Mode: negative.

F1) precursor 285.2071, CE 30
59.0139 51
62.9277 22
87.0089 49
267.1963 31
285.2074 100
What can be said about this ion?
Ion formula C16H29O4-; adduct and structure open. Estimated probability 1.00. tR 12.8 min.
Fragment ions: 285.2074 = C16H29O4- (precursor); 267.1963 = C16H27O3- loss of H2O; 87.0089 = C3H3O3- loss of C13H26O; 59.0139 = C2H3O2-

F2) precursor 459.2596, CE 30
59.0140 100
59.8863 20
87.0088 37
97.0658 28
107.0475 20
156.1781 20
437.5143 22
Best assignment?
Ion formula C23H39O9-; adduct and structure open. This ion alone may not settle the call. Estimated probability 0.91. tR 12.8 min.
Fragment ions: 97.0658 = C6H9O-; 87.0088 = C3H3O3-; 59.0140 = C2H3O2-

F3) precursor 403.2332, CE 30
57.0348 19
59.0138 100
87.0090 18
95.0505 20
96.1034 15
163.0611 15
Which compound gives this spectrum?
Ion formula C20H35O8-; adduct and structure open. Estimated probability 0.96. tR 12.8 min.
Fragment ions: 163.0611 = C6H11O5-; 95.0505 = C6H7O-; 87.0090 = C3H3O3-; 59.0138 = C2H3O2-; 57.0348 = C3H5O-

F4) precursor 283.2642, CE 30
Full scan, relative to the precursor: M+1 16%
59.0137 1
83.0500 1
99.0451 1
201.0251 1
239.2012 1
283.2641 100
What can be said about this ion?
Ion formula C18H35O2-; adduct and structure open. Possibly formed in the source. Estimated probability 0.97. tR 12.8 min.
Fragment ions: 283.2641 = C18H35O2- (precursor); 239.2012 = C15H27O2- loss of C3H8; 99.0451 = C5H7O2- loss of C13H28; 83.0500 = C5H7O-; 59.0137 = C2H3O2-

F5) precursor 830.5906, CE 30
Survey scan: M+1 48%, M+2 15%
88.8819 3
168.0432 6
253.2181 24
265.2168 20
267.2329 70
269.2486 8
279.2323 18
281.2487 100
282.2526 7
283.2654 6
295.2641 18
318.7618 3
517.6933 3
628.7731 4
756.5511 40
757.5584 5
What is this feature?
Fragments are those of a phosphatidylcholine. Mass fits PC 17:1_18:1, C43H82NO8P, as [M+CH3COO]-. Chain lengths come from the fragments; sn-positions and double-bond positions are open. tR 12.8 min.
Fragment ions: 295.2641 = C19H35O2-; 281.2487 = C18H33O2-; 279.2323 = C18H31O2-; 269.2486 = C17H33O2-; 267.2329 = C17H31O2-; 265.2168 = C17H29O2-; 253.2181 = C16H29O2-; 168.0432 = C4H11NO4P-

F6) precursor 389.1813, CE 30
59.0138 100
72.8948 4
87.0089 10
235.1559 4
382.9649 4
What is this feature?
Ion formula C18H29O9-; adduct and structure open. Estimated probability 0.99. tR 12.8 min.
Fragment ions: 235.1559 = C11H23O5- loss of C7H6O4; 87.0089 = C3H3O3-; 59.0138 = C2H3O2-

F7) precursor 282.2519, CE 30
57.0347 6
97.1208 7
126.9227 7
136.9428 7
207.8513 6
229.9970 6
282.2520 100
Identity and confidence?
Not annotated. tR 12.8 min.

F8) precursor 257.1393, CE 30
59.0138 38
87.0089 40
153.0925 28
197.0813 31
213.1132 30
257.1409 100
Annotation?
Ion formula C13H21O5-; adduct and structure open. Estimated probability 0.94. tR 12.8 min.
Fragment ions: 257.1409 = C13H21O5- (precursor); 213.1132 = C11H17O4- loss of C2H4O; 197.0813 = C10H13O4- loss of C3H8O; 153.0925 = C9H13O2- loss of C4H8O3; 87.0089 = C3H3O3- loss of C10H18O2; 59.0138 = C2H3O2- loss of C11H18O3

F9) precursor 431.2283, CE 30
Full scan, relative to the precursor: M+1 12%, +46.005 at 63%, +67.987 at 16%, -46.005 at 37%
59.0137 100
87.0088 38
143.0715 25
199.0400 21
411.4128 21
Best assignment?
Ion formula probably C21H35O9-. Estimated probability 0.58. tR 12.8 min.
Fragment ions: 199.0400 = C12H7O3-; 143.0715 = C7H11O3-; 87.0088 = C3H3O3-; 59.0137 = C2H3O2-

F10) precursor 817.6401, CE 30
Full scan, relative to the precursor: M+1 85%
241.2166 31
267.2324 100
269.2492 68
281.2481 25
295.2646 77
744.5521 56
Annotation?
No annotation. tR 12.8 min.

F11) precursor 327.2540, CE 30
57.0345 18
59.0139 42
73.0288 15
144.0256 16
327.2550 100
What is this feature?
Ion formula C19H35O4-; adduct and structure open. Estimated probability 0.94. tR 12.8 min.
Fragment ions: 327.2550 = C19H35O4- (precursor); 73.0288 = C3H5O2-; 59.0139 = C2H3O2-; 57.0345 = C3H5O-

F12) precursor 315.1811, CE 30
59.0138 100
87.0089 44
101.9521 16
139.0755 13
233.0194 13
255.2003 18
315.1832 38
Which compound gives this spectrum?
Ion formula C16H27O6-; adduct and structure open. Estimated probability 0.99. tR 12.8 min.
Fragment ions: 315.1832 = C16H27O6- (precursor); 139.0755 = C8H11O2- loss of C8H16O4; 87.0089 = C3H3O3-; 59.0138 = C2H3O2-

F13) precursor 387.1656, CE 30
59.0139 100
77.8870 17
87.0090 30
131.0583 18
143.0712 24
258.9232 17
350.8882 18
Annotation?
Ion formula C18H27O9-; adduct and structure open. Estimated probability 0.99. tR 12.8 min.
Fragment ions: 143.0712 = C7H11O3-; 87.0090 = C3H3O3-; 59.0139 = C2H3O2-

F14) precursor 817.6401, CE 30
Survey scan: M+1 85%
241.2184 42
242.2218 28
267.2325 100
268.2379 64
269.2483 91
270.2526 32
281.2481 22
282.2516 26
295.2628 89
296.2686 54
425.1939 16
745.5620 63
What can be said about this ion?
Not annotated. tR 12.8 min.

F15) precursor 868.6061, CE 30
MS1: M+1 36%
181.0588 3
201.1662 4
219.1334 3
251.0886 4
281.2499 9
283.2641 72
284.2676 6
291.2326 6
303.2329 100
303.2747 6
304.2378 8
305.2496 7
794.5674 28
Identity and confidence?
Head-group and chain ions give phosphatidylcholine: PC 18:0_20:4, C46H84NO8P, [M+CH3COO]-. tR 12.8 min.
Fragment ions: 303.2329 = C20H31O2-; 291.2326 = C19H31O2-; 283.2641 = C18H35O2-

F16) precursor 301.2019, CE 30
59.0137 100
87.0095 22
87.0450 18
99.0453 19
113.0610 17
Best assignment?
Ion formula C16H29O5-; adduct and structure open. Estimated probability 0.98. tR 12.8 min.
Fragment ions: 113.0610 = C6H9O2- loss of C10H20O3; 99.0453 = C5H7O2-; 87.0450 = C4H7O2-; 87.0095 = C3H3O3-; 59.0137 = C2H3O2-

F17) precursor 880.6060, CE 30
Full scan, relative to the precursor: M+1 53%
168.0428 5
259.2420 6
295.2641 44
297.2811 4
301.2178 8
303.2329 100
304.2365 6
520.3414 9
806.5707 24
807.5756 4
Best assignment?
Level 3: PC 19:1_20:4 | C47H84NO8P | [M+CH3COO]-. Double-bond positions are not determined. tR 12.8 min.
Fragment ions: 806.5707 = C46H81NO8P- loss of C3H6O2; 520.3414 = C26H51NO7P-; 303.2329 = C20H31O2-; 301.2178 = C20H29O2-; 295.2641 = C19H35O2-; 168.0428 = C4H11NO4P-

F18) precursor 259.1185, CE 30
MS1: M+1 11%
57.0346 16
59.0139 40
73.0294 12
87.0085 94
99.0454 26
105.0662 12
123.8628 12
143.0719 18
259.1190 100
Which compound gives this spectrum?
Ion formula C12H19O6-; adduct and structure open. Estimated probability 1.00. tR 12.8 min.
Fragment ions: 259.1190 = C12H19O6- (precursor); 143.0719 = C7H11O3- loss of C5H8O3; 99.0454 = C5H7O2- loss of C7H12O4; 87.0085 = C3H3O3- loss of C9H16O3; 73.0294 = C3H5O2- loss of C9H14O4; 59.0139 = C2H3O2-; 57.0346 = C3H5O-

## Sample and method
Source: Caenorhabditis elegans
Instrument: Thermo Orbitrap ID-X Tribrid
This injection: material: whole worms (day 1 adults); method: negative mode lipidomics, C18; genotype: osm-8(dr170) ptr-23(dr180) double mutant; time: day 1 adult; medium: NGM plates with OP50, 51 mM NaCl; sample source: C.Elegans tissue
Study: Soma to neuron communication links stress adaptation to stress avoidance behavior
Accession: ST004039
